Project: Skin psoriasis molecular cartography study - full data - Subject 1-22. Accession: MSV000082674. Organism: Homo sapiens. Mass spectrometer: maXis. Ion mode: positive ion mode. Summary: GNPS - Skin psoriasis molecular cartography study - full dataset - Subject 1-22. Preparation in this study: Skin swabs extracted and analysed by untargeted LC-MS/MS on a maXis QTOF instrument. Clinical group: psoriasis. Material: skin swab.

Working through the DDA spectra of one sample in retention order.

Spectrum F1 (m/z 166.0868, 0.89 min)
++++, > 70 %: 166.0859 [precursor] | +++, 30–70 %: 120.0808 [C8H10N+ (CH2O2 lost)] | +, ≤ 10 %: 131.0505	121.0780	148.0741	93.0536	162.0044	125.0880	125.0657	103.0526	93.0707 [C7H9+ (C2H3NO2 lost)]	149.0548	144.0000
What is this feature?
Ion C9H12NO2+, likely [M+H]+ of C9H11NO2; structure open. Confidence 1.00.

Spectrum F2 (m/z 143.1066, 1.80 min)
++++, > 70 %: 143.1071 [precursor] | +++, 30–70 %: 125.0962 [C8H13O+ (H2O lost)] | ++, 10–30 %: 107.0852 [C8H11+ (2 H2O lost)]	97.0990 | +, ≤ 10 %: 126.0626	125.9817
Annotation?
Ion C8H15O2+, likely [M+H]+ of C8H14O2; structure open. Confidence 0.95.
Chance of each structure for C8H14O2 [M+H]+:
CCCC1CCCC(=O)O1 (0.34)
5,5-dimethyloxepan-2-one, CC1(C)CCOC(=O)CC1 (0.06)
4-butyloxolan-2-one, CCCCC1COC(=O)C1 (0.05)
gamma-Octanolactone, CCCCC1CCC(=O)O1 (0.04)
something else (0.51)

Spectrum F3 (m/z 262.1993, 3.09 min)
++++, > 70 %: 227.1637 [C13H23O3+ (H2O + NH3 lost)] | ++, 10–30 %: 228.1606 [C12H22NO3+ (CH6O lost)]	150.1402	260.1529	143.0756	209.1496 | +, ≤ 10 %: 171.1117	191.1379	245.1384	163.1477 [C12H19+ (CH9NO4 lost)]	177.0133	160.0693	169.1225 [C10H17O2+ (C3H11NO2 lost)]	155.0863
Identity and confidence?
Ion C13H28NO4+, likely [M+NH4]+ of C13H24O4; structure open. Confidence 0.92.

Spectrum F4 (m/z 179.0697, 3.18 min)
++++, > 70 %: 179.0697 [precursor] | ++, 10–30 %: 161.0590 [C10H9O2+ (H2O lost)]	119.0461 | +, ≤ 10 %: 95.0451	133.0616
What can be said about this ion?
Ion C10H11O3+, likely [M+H]+ of C10H10O3; structure open. Confidence 0.98.
Chance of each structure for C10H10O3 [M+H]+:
Coniferyl aldehyde, COc1cc(C=CC=O)ccc1O (0.30)
something else (0.70)

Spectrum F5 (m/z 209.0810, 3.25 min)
++++, > 70 %: 209.0812 [precursor] | ++, 10–30 %: 177.0539 [C10H9O3+ (CH4O lost)] | +, ≤ 10 %: 191.0705 [C11H11O3+ (H2O lost)]	178.0604	121.0681	149.0610	131.0481 [C9H7O+ (C2H6O3 lost)]	163.0764 [C10H11O2+ (CH2O2 lost)]	181.0878	145.0262	194.0544	161.0637	133.0995	167.0340 [C8H7O4+ (C3H6 lost)]
Best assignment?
Ion C11H13O4+, likely [M+H]+ of C11H12O4; structure open. Confidence 0.92.
Chance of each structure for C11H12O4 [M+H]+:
Sinapaldehyde, COc1cc(C=CC=O)cc(OC)c1O (0.34)
Methyl ferulate, COC(=O)C=Cc1ccc(O)c(OC)c1 (0.04)
something else (0.62)

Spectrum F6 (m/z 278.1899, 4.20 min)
++++, > 70 %: 278.1898 [precursor] | ++, 10–30 %: 233.1322 [C18H17+ (C2H7N lost)] | +, ≤ 10 %: 191.0847 [C15H11+ (C5H13N lost)]	105.0696 [C8H9+ (C12H15N lost)]	205.1010 [C16H13+ (C4H11N lost)]	234.1347	91.0538 [C7H7+ (C13H17N lost)]	218.1100 [C17H14+•]	117.0695 [C9H9+ (C11H15N lost)]	179.0850 [C14H11+ (C6H13N lost)]	204.0913	178.0780 [C14H10+•]	192.0900	155.0847 [C12H11+ (C8H13N lost)]
What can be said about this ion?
Composition C20H24N+; not identified further. Likely class: Dibenzocycloheptenes. Confidence 1.00.

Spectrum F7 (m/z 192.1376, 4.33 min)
++++, > 70 %: 192.1394 [precursor] | ++, 10–30 %: 119.0481 [C8H7O+ (C4H11N lost)]	131.0671 | +, ≤ 10 %: 175.1122 [C12H15O+ (NH3 lost)]	91.0563	168.0269	173.9818
Identity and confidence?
Composition C12H18NO+; not identified further. Confidence 1.00.

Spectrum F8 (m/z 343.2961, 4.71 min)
++++, > 70 %: 240.2319 [C15H30NO+ (C4H9NO2 lost)] | ++, 10–30 %: 241.2353	343.2954 [precursor] | +, ≤ 10 %: 240.2017	317.1827
Annotation?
Composition C19H39N2O3+; not identified further. Likely class: Carboxylic acids and derivatives. Confidence 1.00.

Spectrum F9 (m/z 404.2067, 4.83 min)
++++, > 70 %: 105.0700 [C8H9+]	387.1786 [C22H27O6+ (NH3 lost)] | +++, 30–70 %: 121.0650 [C8H9O+]	267.1222 [C14H19O5+ (C8H11NO lost)] | ++, 10–30 %: 147.0660 [C6H11O4+] | +, ≤ 10 %: 106.0727	268.1247	388.1884	122.0699	129.0552 [C6H9O3+]	292.1407	103.0597	124.0591	111.0447 [C6H7O2+]
What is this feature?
Ion C22H30NO6+, likely [M+NH4]+ of C22H26O6; structure open. Confidence 0.95.
Chance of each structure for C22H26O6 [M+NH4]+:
Cc1ccc(C2OC3COC(c4ccc(C)cc4)OC3C(C(O)CO)O2)cc1 (0.47)
Cc1cccc(C2OC3COC(c4cccc(C)c4)OC3C(C(O)CO)O2)c1 (0.06)
Cc1ccccc1C1OC2COC(c3ccccc3C)OC2C(C(O)CO)O1 (0.05)
Cc1ccc(C2OCC(C3OC(c4ccc(C)cc4)OC3C(O)CO)O2)cc1 (0.04)
something else (0.38)

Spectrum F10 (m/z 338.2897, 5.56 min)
++++, > 70 %: 321.2646 [C17H37O5+ (NH3 lost)] | ++, 10–30 %: 322.2677	195.1176 | +, ≤ 10 %: 177.1160	133.0893	165.0968	321.1747	151.0975 [C6H15O4+ (C11H25NO lost)]	320.2780 [C17H38NO4+ (H2O lost)]	313.0876	217.0600	307.1536	255.1306
What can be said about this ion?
Ion C17H40NO5+, likely [M+NH4]+ of C17H36O5; structure open. Likely class: Organooxygen compounds. Confidence 0.96.
Chance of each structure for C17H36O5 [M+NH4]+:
2-[2-[2-(2-nonoxyethoxy)ethoxy]ethoxy]ethanol, CCCCCCCCCOCCOCCOCCOCCO (0.16)
2-[2-[2-[2-(7-methyloctoxy)ethoxy]ethoxy]ethoxy]ethanol, CC(C)CCCCCCOCCOCCOCCOCCO (0.06)
something else (0.78)

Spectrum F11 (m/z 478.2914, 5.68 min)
++++, > 70 %: 478.2884 [precursor] | +++, 30–70 %: 337.2737 [C21H37O3+ (C2H8NO4P lost)] | ++, 10–30 %: 460.2747	476.2892	348.1839 [C20H29O3P+•]	137.1315 [C10H17+]	428.0989	475.2720	413.2935	111.0450 [C6H7O2+]	125.0970 [C8H13O+]	268.1608	352.1377	428.1626
What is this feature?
Level 3: LPE 18:2 | C23H44NO7P | [M+H]+.

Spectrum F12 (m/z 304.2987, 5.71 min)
++++, > 70 %: 304.2993 [precursor] | ++, 10–30 %: 212.2378 [C14H30N+ (C7H8 lost)]	91.0546 [C7H7+] | +, ≤ 10 %: 213.2356	92.0590	245.1405	250.2182	154.9436	215.1800
Identity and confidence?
[M]+ of C21H38N: Benzododecinium, CCCCCCCCCCCC[N+](C)(C)Cc1ccccc1, or an isomer much like it. Likely class: Benzene and substituted derivatives. Confidence 0.96.
Chance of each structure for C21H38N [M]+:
Benzododecinium, CCCCCCCCCCCC[N+](C)(C)Cc1ccccc1 (0.96)
something else (0.04)

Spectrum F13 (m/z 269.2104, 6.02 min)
++++, > 70 %: 205.1959 [C15H25+ (CH2O2 + H2O lost)] | +++, 30–70 %: 233.1897 [C16H25O+ (2 H2O lost)]	269.2077 [precursor]	215.1781 [C16H23+ (3 H2O lost)] | ++, 10–30 %: 121.1006 [C9H13+ (C7H16O3 lost)]	155.1448	234.2008	122.1046	97.0676	111.0865	137.1343	235.1581	107.0867 [C8H11+ (C8H18O3 lost)]	159.1195
What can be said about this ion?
Composition C16H29O3+; not identified further. Confidence 0.97.

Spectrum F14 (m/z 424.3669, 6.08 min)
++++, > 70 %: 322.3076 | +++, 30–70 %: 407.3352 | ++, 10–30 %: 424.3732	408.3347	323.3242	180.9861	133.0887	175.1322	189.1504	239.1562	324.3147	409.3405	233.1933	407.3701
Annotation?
No annotation.

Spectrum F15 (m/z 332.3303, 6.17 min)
++++, > 70 %: 332.3308 [precursor] | ++, 10–30 %: 240.2690 [C16H34N+ (C7H8 lost)] | +, ≤ 10 %: 91.0551 [C7H7+]	241.2748	92.0561
Which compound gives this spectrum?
[M]+ of C23H42N: Benzyl-dimethyl-tetradecylammonium, CCCCCCCCCCCCCC[N+](C)(C)Cc1ccccc1, or an isomer much like it. Likely class: Benzene and substituted derivatives. Confidence 0.97.
Chance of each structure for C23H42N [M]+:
Benzyl-dimethyl-tetradecylammonium, CCCCCCCCCCCCCC[N+](C)(C)Cc1ccccc1 (0.97)
something else (0.03)

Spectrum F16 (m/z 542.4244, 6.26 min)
++++, > 70 %: 542.4254 [precursor] | +++, 30–70 %: 525.3992 [C27H57O9+ (NH3 lost)] | ++, 10–30 %: 526.4014	177.1117 [C8H17O4+] | +, ≤ 10 %: 133.0855 [C6H13O3+]	287.2590 [C17H35O3+]	371.2258 [C16H35O9+ (C11H25N lost)]	527.4027	89.0604 [C4H9O2+]	438.3477	243.2307 [C15H31O2+]	283.1804	221.1435	124.0820
Annotation?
Ion C27H60NO9+, likely [M+NH4]+ of C27H56O9; structure open. Confidence 0.96.
Chance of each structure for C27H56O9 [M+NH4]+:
CCCCCCCCCCCOCCOCCOCCOCCOCCOCCOCCOCCO (0.44)
CC(C)CCCCCCCCOCCOCCOCCOCCOCCOCCOCCOCCO (in silico) (0.03)
something else (0.53)

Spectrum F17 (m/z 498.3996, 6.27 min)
++++, > 70 %: 481.3753 [C25H53O8+ (NH3 lost)]	498.3988 [precursor] | +++, 30–70 %: 482.3770 | ++, 10–30 %: 177.1150 [C11H15NO+•]	327.2088	133.0870 [C6H13O3+]	89.0604 [C4H9O2+] | +, ≤ 10 %: 243.2293	283.1789	155.1795 [C11H23+]	199.2099	484.3656	96.0856	496.3594
Which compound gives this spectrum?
Composition C25H56NO8+; not identified further. Likely class: Organooxygen compounds. Confidence 0.96.

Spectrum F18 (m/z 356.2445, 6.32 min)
++++, > 70 %: 177.0900 [C11H13O2+ (C8H21NO3 lost)] | ++, 10–30 %: 356.2489	331.2962	178.0952 | +, ≤ 10 %: 354.3189	281.2731	155.1428 [C10H19O+]	251.1054	193.0509 [C10H9O4+ (C9H25NO lost)]	179.1754	332.2934	147.0788	293.2465	295.1651
Which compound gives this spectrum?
[M+NH4]+ of C19H30O5: Piperonyl butoxide, CCCCOCCOCCOCc1cc2c(cc1CCC)OCO2, or an isomer much like it. Likely class: Benzodioxoles. Confidence 0.91.
Chance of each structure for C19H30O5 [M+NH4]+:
Piperonyl butoxide, CCCCOCCOCCOCc1cc2c(cc1CCC)OCO2 (0.47)
CCCCOCCOCCOCc1cc2c(cc1C(C)C)OCO2 (0.05)
something else (0.48)

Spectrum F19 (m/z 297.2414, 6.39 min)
++++, > 70 %: 183.1375 [C11H19O2+ (C7H14O lost)] | +++, 30–70 %: 279.2304 [C18H31O2+ (H2O lost)]	251.2348 [C17H31O+ (CH2O2 lost)] | ++, 10–30 %: 297.2421 [precursor]	169.1588 [C11H21O+ (C7H12O2 lost)]	184.1420 | +, ≤ 10 %: 252.2369	280.2401	169.1231 [C10H17O2+ (C8H16O lost)]	141.1259	153.1242	233.2256 [C17H29+ (CH2O2 + H2O lost)]	243.2121	173.1332
Annotation?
Composition C18H33O3+; not identified further. Confidence 0.99.

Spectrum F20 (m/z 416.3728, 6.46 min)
++++, > 70 %: 416.3731 [precursor] | ++, 10–30 %: 311.2944 [C20H39O2+ (C4H11NO2 lost)]	132.1009 [C6H14NO2+]	163.0748 | +, ≤ 10 %: 312.3014	271.1528	398.2961	397.2916	272.1582	121.0650 [C8H9O+]	177.1226	414.3138	109.1027	88.0801
What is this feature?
Ion C24H50NO4+, likely [M+H]+ of C24H49NO4; structure open. Likely class: Fatty Acyls. Confidence 0.91.
Chance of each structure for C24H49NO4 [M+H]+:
CCCCCCCCCCCCCCCCCC(=O)OCCN(CCO)CCO (0.35)
something else (0.65)

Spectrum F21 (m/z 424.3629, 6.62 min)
++++, > 70 %: 407.3354 [C22H47O6+ (NH3 lost)] | +++, 30–70 %: 408.3343 [C21H46NO6+ (CH4 lost)] | ++, 10–30 %: 424.3609 [precursor]	133.0856 | +, ≤ 10 %: 363.3102 [C20H43O5+ (C2H7NO lost)]	240.1519	177.1141	239.1471 [C10H23O6+ (C12H27N lost)]	221.1371	113.1298	312.3394	89.0596	409.3446	97.0971
What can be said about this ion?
Composition C22H50NO6+; not identified further. Likely class: Organooxygen compounds. Confidence 0.96.

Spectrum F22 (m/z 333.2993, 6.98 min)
++++, > 70 %: 151.0970 [C6H15O4+ (C13H26 lost)] | +++, 30–70 %: 89.0606	133.0850 | ++, 10–30 %: 333.2959 [precursor]	90.0617 | +, ≤ 10 %: 85.0993	152.0996	331.2122	271.1567	183.2003	247.0723	180.0788	112.1189	271.2728
Best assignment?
Ion C19H41O4+, likely [M+H]+ of C19H40O4; structure open. Confidence 0.97.
Chance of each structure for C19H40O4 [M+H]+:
2-[2-(2-tridecoxyethoxy)ethoxy]ethanol, CCCCCCCCCCCCCOCCOCCOCCO (0.51)
2-[2-[2-(11-methyldodecoxy)ethoxy]ethoxy]ethanol, CC(C)CCCCCCCCCCOCCOCCOCCO (0.05)
something else (0.44)

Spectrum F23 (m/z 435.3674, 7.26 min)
++++, > 70 %: 435.3668 [precursor] | +++, 30–70 %: 239.1475 [C10H23O6+ (C14H28 lost)]	133.0862 | ++, 10–30 %: 177.1116	151.0949 | +, ≤ 10 %: 285.2821	240.1631	85.1031	195.1191	117.0931	89.0587	127.1490 [C9H19+]	391.3518	197.2287
What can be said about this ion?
Ion C24H51O6+, likely [M+H]+ of C24H50O6; structure open. Likely class: Organooxygen compounds. Confidence 0.98.
Chance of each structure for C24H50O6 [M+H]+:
CCCCCCCCCCCCCCOCCOCCOCCOCCOCCO (0.43)
CCCCCCCOCCOCCOCCOCCOCCOCCCCCCC (0.06)
CCCCCCCCOCCOCCOCCOCCOCCOCCCCCC (0.05)
CCCCCCCCCCOCCOCCOCCOCCOCCOCCCC (0.04)
something else (0.42)

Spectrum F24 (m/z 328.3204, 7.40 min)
++++, > 70 %: 328.3201 [precursor] | +++, 30–70 %: 256.2615 [C16H34NO+ (C4H8O lost)] | ++, 10–30 %: 90.0923 [C4H12NO+]	215.1790	207.1220 | +, ≤ 10 %: 91.0935	229.1521	111.1144	271.1133	125.1297	139.1078	97.1006 [C7H13+]	257.2635	176.1511
Best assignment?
Composition C20H42NO2+; not identified further. Confidence 0.99.

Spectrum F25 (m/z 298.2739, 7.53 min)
++++, > 70 %: 257.2468 [C16H33O2+ (C2H3N lost)] | +++, 30–70 %: 239.2353 [C16H31O+ (C2H5NO lost)] | ++, 10–30 %: 275.2582	258.2535	240.2398 | +, ≤ 10 %: 276.2616	103.0751 [C5H11O2+ (C13H25N lost)]	95.0876	109.0995	137.1326	97.0990	89.0585	277.2580
Annotation?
Composition C18H36NO2+; not identified further. Confidence 0.95.

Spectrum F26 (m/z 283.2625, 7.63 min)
++++, > 70 %: 265.2514 [C18H33O+ (H2O lost)] | +++, 30–70 %: 247.2408 [C18H31+ (2 H2O lost)]	283.2642 [precursor]	266.2542 | ++, 10–30 %: 167.1447	171.1380 [C10H19O2+ (C8H16 lost)]	135.1173 [C10H15+ (C8H20O2 lost)]	149.1339	199.1686 [C12H23O2+ (C6H12 lost)]	248.2436	153.1257	139.1088	123.1202	95.0845 [C7H11+ (C11H24O2 lost)]
Which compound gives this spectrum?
Composition C18H35O2+; not identified further. Confidence 1.00.

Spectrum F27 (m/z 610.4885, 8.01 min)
++++, > 70 %: 311.2936 [C20H39O2+] | ++, 10–30 %: 610.4843 [precursor]	312.2988	593.4662 [C32H65O9+ (NH3 lost)] | +, ≤ 10 %: 594.4675	133.0868	443.3703	313.2956	113.0591
Annotation?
Ion C32H68NO9+, likely [M+NH4]+ of C32H64O9; structure open. Confidence 0.94.
Chance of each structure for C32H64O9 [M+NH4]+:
CCCCCCCCCCCCCCCCCC(=O)OCCOCCOCCOCCOCCOCCOCCO (0.57)
something else (0.43)

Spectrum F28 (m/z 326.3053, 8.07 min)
++++, > 70 %: 285.2783 [C18H37O2+ (C2H3N lost)] | +++, 30–70 %: 267.2683 [C18H35O+ (C2H5NO lost)] | ++, 10–30 %: 286.2858	303.2899 | +, ≤ 10 %: 97.1014 [C7H13+]	267.2361	271.2265	249.2561 [C18H33+ (C2H7NO2 lost)]	304.2939	251.0985	177.1618	95.0799	171.0473	123.0433
Which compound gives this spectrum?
Composition C20H40NO2+; not identified further. Confidence 1.00.

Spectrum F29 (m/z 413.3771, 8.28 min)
++++, > 70 %: 413.3786 [precursor] | +++, 30–70 %: 395.3646 [C29H47+ (H2O lost)] | ++, 10–30 %: 396.3665	159.1172 [C12H15+]	255.2119 [C19H27+ (C10H22O lost)]	145.1004 [C11H13+] | +, ≤ 10 %: 187.1434	95.0868	171.1133	201.1627 [C15H21+]	173.1290	178.1375	175.1476 [C13H19+]	199.1437
Annotation?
Composition C29H49O+; not identified further. Likely class: Steroids and steroid derivatives. Confidence 1.00.
Chance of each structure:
Ikshusterol, CCC(CCC(C)C1CCC2C3C(O)C=C4CC(O)CCC4(C)C3CCC12C)C(C)C as [M+H-H2O]+ (0.10)
C=C(C)C(CC)CCC(C)C1CCC2C3CC=C4CCCC(O)C4(C)C3CCC12C as [M+H]+ (0.05)
something else (0.85)

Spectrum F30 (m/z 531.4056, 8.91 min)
++++, > 70 %: 531.4072 [precursor] | +++, 30–70 %: 105.0007 [C3H5O2S+] | ++, 10–30 %: 273.1884 [C15H29O2S+]	345.2095 [C18H33O4S+ (C12H26O lost)]	291.1994 [C15H31O3S+]	123.0110 [C3H7O3S+]	111.1164 [C8H15+] | +, ≤ 10 %: 97.1018 [C7H13+]	169.1940 [C12H25+]	346.2109	292.2047	274.1878	107.0159	125.1318 [C9H17+]
Annotation?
Level 2: C30H58O5S | [M+H]+ | CCCCCCCCCCCCOC(=O)CCSCCC(=O)OCCCCCCC(O)CCCCC Branching and double-bond position are not determined by this spectrum. Class: Carboxylic acids and derivatives.

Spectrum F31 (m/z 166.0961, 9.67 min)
++++, > 70 %: 166.0968 [precursor] | ++, 10–30 %: 124.0870 [C6H10N3+ (C2H2O lost)] | +, ≤ 10 %: 125.0700 [C6H9N2O+ (C2H3N lost)]
Annotation?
Ion C8H12N3O+, likely [M+H]+ of C8H11N3O; structure open. Likely class: Organonitrogen compounds. Confidence 0.98.
